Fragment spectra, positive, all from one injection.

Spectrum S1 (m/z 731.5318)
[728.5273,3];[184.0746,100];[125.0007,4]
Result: Tentative composition C39H76N2O8P+. Retention time: 12.5 min.

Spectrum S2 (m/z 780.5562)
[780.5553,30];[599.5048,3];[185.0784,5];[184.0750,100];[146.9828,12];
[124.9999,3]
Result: C44H79NO8P+; most likely C44H78NO8P as [M+H]+. No structure assigned. Likely class: Glycerophospholipids. Estimated probability 0.97. Retention time: 12.5 min.

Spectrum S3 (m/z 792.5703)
[788.6012,3];[603.5267,3];[602.5175,5];[601.5165,11] = C39H69O4+;[341.2972,4];
[340.2917,20];[339.2889,100] = C21H39O3+;[337.2716,4];[184.0740,16]
Result: C42H83NO10P+; most likely C42H79O10P as [M+NH4]+. No structure assigned. Likely class: Glycerophospholipids. Estimated probability 0.92. Retention time: 12.6 min.

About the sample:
Organism or sample type: Homo sapiens
Acquired on: maXis
Clinical group: cystic fibrosis
Extract: ethyl acetate:methanol:water 2:2:1
Material: lung tissue
Dataset: Cystic Fibrosis Human lung tissue
Accession: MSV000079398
